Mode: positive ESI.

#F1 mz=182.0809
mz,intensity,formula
70.066,711,C4H8N+
72.081,60,
83.050,170,C5H7O+ (C4H5NO2 lost)
97.029,68,C5H5O2+ (C4H7NO lost)
98.061,873,C5H8NO+ (C4H4O2 lost)
100.040,30,
108.081,61,C7H10N+ (C2H2O3 lost)
111.045,87,C6H7O2+ (C3H5NO lost)
116.972,55,
122.060,37,
124.039,30,
125.023,247,C6H5O3+ (C3H7N lost)
136.022,40,
136.076,289,C8H10NO+ (CH2O2 lost)
139.988,58,
140.071,999,C7H10NO2+ (C2H2O lost)
143.034,645,
154.050,73,C7H8NO3+ (C2H4 lost)
154.086,34,
164.017,149,
164.071,234,C9H10NO2+ (H2O lost)
182.081,988,C9H12NO3+ precursor
Interpretation: The ion is C9H12NO3+. Eluted at 841 s.

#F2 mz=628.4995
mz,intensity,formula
71.086,254,C5H11+
73.065,74,C4H9O+
83.086,48,C6H11+
85.102,173,C6H13+
87.045,90,C4H7O2+
89.060,999,C4H9O2+
97.102,43,C7H13+
117.091,55,C6H13O2+
133.086,277,C6H13O3+
177.112,46,C8H17O4+
Interpretation: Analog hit: Polidocanol | CCCCCCCCCCCCOCCOCCOCCOCCOCCOCCOCCOCCOCCO | [M+NH4]+ | delta +28.0313 | +C2H4. (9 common, 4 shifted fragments) Formula C32H66O10, [M+NH4]+. Reads as C2H4 more (chain two carbons longer, or two methyls). The scaffold is a hypothesis. Eluted at 853 s.

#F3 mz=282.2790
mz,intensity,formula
71.086,198,C5H11+
79.055,141,C6H7+
81.071,470,C6H9+
83.086,689,C6H11+
93.070,297,C7H9+
95.086,501,C7H11+
97.065,202,C6H9O+
97.102,614,C7H13+
100.076,185,C5H10NO+
107.086,267,C8H11+
109.102,308,C8H13+
111.081,192,C7H11O+
111.117,273,C8H15+
114.092,180,C6H12NO+
121.101,336,C9H13+
123.117,134,C9H15+
135.117,402,C10H15+
149.133,300,C11H17+
163.148,169,
247.242,554,C18H31+ (H2O + NH3 lost)
265.253,442,C18H33O+ (NH3 lost)
282.279,999,C18H36NO+ precursor
Interpretation: The ion is C18H36NO+. Eluted at 867 s.

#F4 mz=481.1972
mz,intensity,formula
70.066,86,C4H8N+
95.086,56,C7H11+
98.061,260,C5H8NO+
109.102,81,C8H13+
117.055,257,C5H9O3+
118.058,53,
125.024,69,C6H5O3+
136.076,63,C8H10NO+
140.071,277,C7H10NO2+
160.076,171,C10H10NO+
164.071,55,C9H10NO2+
168.081,52,C12H10N+
182.081,999,C9H12NO3+
196.113,54,C14H14N+
222.128,98,C16H16N+
278.154,90,C19H20NO+
296.165,70,C19H22NO2+
349.155,246,C21H21N2O3+
363.171,94,C22H23N2O3+
366.158,292,C21H22N2O4+•
392.159,52,
417.178,63,
Interpretation: C26H29N2O7+; most likely C26H28N2O7 as [M+H]+. No structure assigned. Eluted at 870 s.

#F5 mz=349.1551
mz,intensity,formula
81.070,92,C6H9+
83.050,42,C5H7O+
93.070,54,C7H9+
95.086,68,C7H11+
105.070,32,C8H9+
109.102,90,C8H13+
145.103,37,
168.081,58,C12H10N+
181.075,40,
182.084,33,C12H10N2+•
208.112,43,C15H14N+
220.076,62,C15H10NO+
237.140,72,C16H17N2+
293.092,63,C17H13N2O3+ (C4H8 lost)
331.144,170,C21H19N2O2+ (H2O lost)
349.155,999,C21H21N2O3+ precursor
Interpretation: Ion formula probably C21H21N2O3+. Another ion of the same compound would help confirm this. Eluted at 870 s.

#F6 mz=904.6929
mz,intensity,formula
71.086,612,C5H11+
73.029,25,
73.065,289,C4H9O+
83.086,59,C6H11+
85.102,386,C6H13+
87.045,224,C4H7O2+
87.081,23,
89.060,999,C4H9O2+
97.102,76,C7H13+
99.117,27,
111.118,26,
117.091,236,C6H13O2+
131.071,24,
133.086,119,C6H13O3+
257.248,35,
447.345,35,
634.543,23,
897.242,20,
Interpretation: C46H98NO15+; most likely C46H94O15 as [M+NH4]+. No structure assigned. Likely class: Organooxygen compounds. Eluted at 879 s.
Candidates for C46H94O15 [M+NH4]+, with the chance of each: CCCCCCCCCCCCCCCCCCOCCOCCOCCOCCOCCOCCOCCOCCOCCOCCOCCOCCOCCOCCO: 0.49; none of these: 0.51

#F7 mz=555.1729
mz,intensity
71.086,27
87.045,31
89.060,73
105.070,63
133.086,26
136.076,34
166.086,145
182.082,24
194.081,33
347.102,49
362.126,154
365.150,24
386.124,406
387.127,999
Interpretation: No confident match or formula. Eluted at 880 s.

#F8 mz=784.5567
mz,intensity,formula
79.055,92,C6H7+
81.070,121,C6H9+
89.060,67,
91.055,78,C7H7+
93.070,131,C7H9+
95.086,124,C7H11+
105.070,84,C8H9+
107.086,999,C8H11+
109.065,89,C7H9O+
109.102,82,C8H13+
119.086,58,C9H11+
121.101,90,C9H13+
123.081,251,C8H11O+
125.096,457,C8H13O+
131.086,60,C10H11+
135.081,151,C9H11O+
139.112,67,C9H15O+
149.096,218,C10H13O+
153.091,295,C9H13O2+
159.117,78,C12H15+
167.107,194,C10H15O2+
185.117,235,C10H17O3+
Interpretation: C43H78NO11+; most likely C43H74O11 as [M+NH4]+. No structure assigned. Eluted at 883 s.

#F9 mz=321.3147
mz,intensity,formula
71.086,110,C5H11+
79.055,122,C6H7+
81.070,580,C6H9+
83.086,534,C6H11+
85.102,65,C6H13+
93.070,164,C7H9+
95.086,571,C7H11+
97.065,34,C6H9O+
97.102,487,C7H13+
107.086,124,C8H11+
109.102,310,C8H13+
111.081,40,C7H11O+
111.117,213,C8H15+
121.101,205,C9H13+
123.117,174,C9H15+
125.133,40,C9H17+
135.117,227,C10H15+
137.132,79,C10H17+
149.133,125,C11H17+
163.148,65,C12H19+
303.305,333,C22H39+ (H2O lost)
321.315,999,C22H41O+ precursor
Interpretation: The ion is C22H41O+. Possibly formed in the source. Eluted at 889 s.

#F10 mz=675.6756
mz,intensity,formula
71.086,91,C5H11+
79.055,83,C6H7+
81.071,248,C6H9+
83.086,271,C6H11+
93.070,136,C7H9+
95.086,253,C7H11+
97.065,80,C6H9O+
97.102,280,C7H13+
100.076,63,C5H10NO+
107.086,129,C8H11+
109.101,164,C8H13+
111.081,78,C7H11O+
111.117,123,C8H15+
114.092,79,C6H12NO+
121.101,155,C9H13+
123.117,73,C9H15+
135.117,166,C10H15+
149.133,110,C11H17+
163.148,68,C12H19+
303.304,280,
321.315,359,
338.342,999,C22H44NO+
Interpretation: The ion is C44H87N2O2+. Eluted at 890 s.

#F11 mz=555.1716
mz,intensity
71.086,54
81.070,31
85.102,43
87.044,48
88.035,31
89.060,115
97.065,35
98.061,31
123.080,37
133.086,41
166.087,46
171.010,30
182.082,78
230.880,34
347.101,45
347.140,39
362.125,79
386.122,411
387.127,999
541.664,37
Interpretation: Unassigned. Eluted at 893 s.

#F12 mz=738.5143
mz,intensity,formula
79.055,80,C6H7+
81.071,117,C6H9+
83.050,47,C5H7O+
83.086,54,C6H11+
91.055,63,C7H7+
93.071,118,C7H9+
95.086,93,C7H11+
97.065,47,C6H9O+
105.070,73,C8H9+
107.086,999,C8H11+
109.065,85,C7H9O+
109.102,123,C8H13+
111.081,57,C7H11O+
121.102,80,C9H13+
123.081,239,C8H11O+
125.096,571,C8H13O+
135.081,161,C9H11O+
149.096,305,C10H13O+
153.091,339,C9H13O2+
159.117,80,C12H15+
167.107,116,C10H15O2+
185.118,289,C10H17O3+
Interpretation: C41H72NO10+; most likely C41H68O10 as [M+NH4]+. No structure assigned. Eluted at 900 s.

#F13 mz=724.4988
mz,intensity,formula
79.055,125,C6H7+
81.070,156,C6H9+
83.086,96,C6H11+
91.055,115,C7H7+
93.070,199,C7H9+
95.086,178,C7H11+
97.065,86,C6H9O+
105.070,137,C8H9+
107.086,999,C8H11+
109.065,188,C7H9O+
109.101,201,C8H13+
119.086,142,C9H11+
121.101,158,C9H13+
123.081,390,C8H11O+
125.096,884,C8H13O+
131.086,113,C10H11+
133.101,157,C10H13+
135.081,174,C9H11O+
149.096,629,C10H13O+
153.091,320,C9H13O2+
159.117,85,C12H15+
171.102,98,C9H15O3+
Interpretation: C40H70NO10+; most likely C40H66O10 as [M+NH4]+. No structure assigned. Eluted at 905 s.
Candidates for C40H66O10 [M+NH4]+, with the chance of each: COC1CC(CC2CCC(C)C(C(C)C(=O)O)O2)OC2(OC(C)(C3CCC(C)(C4OC(C5OC(C=O)C(C)CC5C)CC4C)O3)CC2C)C1C: 0.45; none of these: 0.55

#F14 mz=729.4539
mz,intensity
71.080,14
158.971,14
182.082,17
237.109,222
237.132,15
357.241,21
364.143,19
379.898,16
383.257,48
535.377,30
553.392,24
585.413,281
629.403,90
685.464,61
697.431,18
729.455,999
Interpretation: No confident match or formula. Eluted at 906 s.

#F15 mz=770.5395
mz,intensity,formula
79.055,89,C6H7+
81.070,120,C6H9+
91.055,75,C7H7+
93.070,122,C7H9+
95.086,124,C7H11+
105.070,83,C8H9+
107.086,999,C8H11+
109.065,90,C7H9O+
109.101,93,C8H13+
111.081,54,C7H11O+
119.086,60,C9H11+
121.101,89,C9H13+
123.081,256,C8H11O+
125.096,451,C8H13O+
133.101,60,C10H13+
135.080,150,C9H11O+
139.112,58,C9H15O+
149.096,221,C10H13O+
153.091,330,C9H13O2+
159.117,53,C12H15+
167.107,184,C10H15O2+
185.117,253,C10H17O3+
Interpretation: C42H76NO11+; most likely C42H72O11 as [M+NH4]+. No structure assigned. Eluted at 914 s.

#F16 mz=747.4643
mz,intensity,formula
237.110,239,C11H18NaO4+
239.050,23,
242.301,27,
358.132,25,
501.321,65,C28H46NaO6+
671.466,33,
685.470,42,
697.422,43,
703.475,129,
729.459,158,C40H66NaO10+ (H2O lost)
747.465,999,C40H68NaO11+ precursor
Interpretation: [M+Na]+ of C40H68O11: Nigericin, COC1CC(CC2CCC(C)C(C(C)C(=O)O)O2)OC2(OC(C)(C3CCC(C)(C4OC(C5OC(O)(CO)C(C)CC5C)CC4C)O3)CC2C)C1C, or an isomer much like it. Eluted at 919 s.
Candidates for C40H68O11 [M+Na]+, with the chance of each: Nigericin, COC1CC(CC2CCC(C)C(C(C)C(=O)O)O2)OC2(OC(C)(C3CCC(C)(C4OC(C5OC(O)(CO)C(C)CC5C)CC4C)O3)CC2C)C1C: 0.22; Abierixin, COC1CC(CC(O)CCC(C)C=C(C)C(=O)O)OC2(OC(C)(C3CCC(C)(C4OC(C5OC(O)(CO)C(C)CC5C)CC4C)O3)CC2C)C1C: 0.10; COC1CC(CC2CCC(C)C(C(C)C(=O)O)O2)OC2(OC(C)(C3CCC(C)(C4OC(C5OC(O)(O)C(C)(O)CC5C)CC4C)C3)CC2C)C1C (in silico): 0.04; none of these: 0.64

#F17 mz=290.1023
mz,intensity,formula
91.055,204,C7H7+
99.008,83,C4H3O3+
107.013,112,
117.070,116,C9H9+
119.086,686,C9H11+
127.003,185,C5H3O4+
129.070,149,C10H9+
135.008,82,
145.013,689,C5H5O5+
145.065,306,C10H9O+
147.080,999,C10H11O+
148.076,128,C9H10NO+
159.081,175,C11H11O+
165.018,97,C8H5O4+
169.065,80,C12H9O+
171.080,99,C12H11O+
187.076,96,C12H11O2+
199.075,128,C13H11O2+ (C2H5NO3 lost)
227.070,192,C14H11O3+ (CH5NO2 lost)
245.081,246,C14H13O4+ (CH3NO lost)
255.065,228,C15H11O4+ (H2O + NH3 lost)
273.076,191,C15H13O5+ (NH3 lost)
Interpretation: The ion is C15H16NO5+. Eluted at 932 s.

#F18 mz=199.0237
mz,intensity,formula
71.013,6,
85.029,70,C4H5O2+
95.013,31,C5H3O2+
97.029,10,C5H5O2+
101.024,6,
111.008,15,C5H3O3+ (C3H4O3 lost)
116.962,12,
123.008,19,
125.024,7,C6H5O3+ (C2H2O3 lost)
127.039,102,C6H7O3+ (C2O3 lost)
129.018,13,C5H5O4+ (C3H2O2 lost)
153.018,5,
155.034,165,C7H7O4+ (CO2 lost)
171.029,50,C7H7O5+ (CO lost)
199.024,999,C8H7O6+ precursor
Interpretation: The ion is C8H7O6+. Eluted at 938 s.

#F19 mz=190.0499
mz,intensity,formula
88.040,29,
98.097,26,
116.050,29,
120.081,110,
144.102,138,
149.023,130,C8H5O3+ (C2H3N lost)
162.055,999,C9H8NO2+ (CO lost)
190.050,371,C10H8NO3+ precursor
Interpretation: C10H8NO3+; most likely C10H7NO3 as [M+H]+. No structure assigned. Eluted at 943 s.
Candidates for C10H7NO3 [M+H]+, with the chance of each: Kynurenic acid, O=C(O)c1cc(=O)c2ccccc2[nH]1: 0.30; 8-hydroxy-2-quinolinecarboxylic acid, O=C(O)c1ccc2cccc(O)c2n1: 0.04; none of these: 0.66

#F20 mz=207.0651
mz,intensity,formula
79.055,61,C6H7+
81.034,54,C5H5O+
91.055,325,C7H7+
95.013,72,C5H3O2+
95.050,76,C6H7O+
105.070,152,C8H9+
109.029,59,C6H5O2+ (C5H6O2 lost)
115.964,214,
119.050,311,C8H7O+ (C3H4O3 lost)
133.065,161,C9H9O+ (C2H2O3 lost)
139.003,92,
143.002,152,
147.044,251,C9H7O2+ (C2H4O2 lost)
149.060,66,C9H9O2+ (C2H2O2 lost)
161.012,299,
161.059,129,C10H9O2+ (CH2O2 lost)
175.039,229,C10H7O3+ (CH4O lost)
179.071,94,C10H11O3+ (CO lost)
179.118,67,
189.055,277,C11H9O3+ (H2O lost)
192.041,61,C10H8O4+•
207.065,999,C11H11O4+ precursor
Interpretation: The ion is C11H11O4+. Eluted at 948 s.

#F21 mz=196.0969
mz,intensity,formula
71.050,28,
72.938,106,
81.034,41,C5H5O+
81.071,41,C6H9+
91.055,195,C7H7+
94.066,26,
95.086,37,
109.102,26,
111.044,21,
112.076,73,C6H10NO+ (C4H4O2 lost)
113.964,306,
119.049,135,C8H7O+ (C2H7NO2 lost)
123.117,71,
131.975,119,
136.076,44,C8H10NO+ (C2H4O2 lost)
137.060,999,C8H9O2+ (C2H5NO lost)
150.091,30,
151.148,63,
154.086,97,C8H12NO2+ (C2H2O lost)
155.034,39,
178.086,24,
196.096,51,C10H14NO3+ precursor
Interpretation: The ion is C10H14NO3+. Eluted at 952 s.

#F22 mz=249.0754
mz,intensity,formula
79.055,93,C6H7+
81.071,68,C6H9+
91.055,201,C7H7+
93.070,70,C7H9+
95.086,109,
105.070,293,C8H9+
109.065,69,C7H9O+
119.086,119,C9H11+
121.065,68,C8H9O+
133.065,102,C9H9O+
133.101,67,C10H13+
137.060,74,C8H9O2+
161.060,103,C10H9O2+ (C3H4O3 lost)
175.075,263,C11H11O2+ (C2H2O3 lost)
177.054,195,C10H9O3+ (C3H4O2 lost)
189.054,144,
191.034,75,C10H7O4+ (C3H6O lost)
203.071,196,C12H11O3+ (CH2O2 lost)
205.049,89,C11H9O4+ (C2H4O lost)
207.065,999,C11H11O4+ (C2H2O lost)
231.066,240,C13H11O4+ (H2O lost)
249.076,725,C13H13O5+ precursor
Interpretation: C13H13O5+; most likely C13H12O5 as [M+H]+. No structure assigned. Eluted at 954 s.

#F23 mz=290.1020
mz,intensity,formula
91.055,148,C7H7+
107.013,110,
117.070,140,C9H9+
119.086,625,C9H11+
127.003,186,C5H3O4+
129.070,150,C10H9+
145.013,672,C5H5O5+
145.065,288,C10H9O+
147.080,999,C10H11O+
148.076,100,C9H10NO+
159.080,158,C11H11O+
165.018,115,C8H5O4+
169.065,93,C12H9O+
171.080,96,C12H11O+
187.075,128,C12H11O2+
199.076,103,C13H11O2+ (C2H5NO3 lost)
227.070,160,C14H11O3+ (CH5NO2 lost)
245.081,229,C14H13O4+ (CH3NO lost)
246.076,106,C13H12NO4+ (C2H4O lost)
255.065,235,C15H11O4+ (H2O + NH3 lost)
273.076,191,C15H13O5+ (NH3 lost)
290.101,121,C15H16NO5+ precursor
Interpretation: The ion is C15H16NO5+. Eluted at 957 s.

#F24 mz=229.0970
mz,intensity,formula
70.066,56,C4H8N+
72.081,21,
84.960,33,
85.029,20,
86.097,26,
91.055,38,
109.101,21,
125.071,27,
129.055,81,
141.103,22,
146.060,24,
155.060,21,
155.086,32,
159.092,26,
181.097,102,
183.092,999,C12H11N2+ (CH2O2 lost)
187.189,38,
188.071,25,
201.103,20,
229.098,670,C13H13N2O2+ precursor
Interpretation: Ion formula probably C13H13N2O2+. Eluted at 958 s.
Candidates for C13H12N2O2 [M+H]+, with the chance of each: CC1=NC(C(=O)O)Cc2c1[nH]c1ccccc21: 0.16; none of these: 0.84

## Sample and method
Organism listed for the study: Streptomyces
Mass spectrometer: Q Exactive
Run details: extract: methanol; genotype: wild type
Title: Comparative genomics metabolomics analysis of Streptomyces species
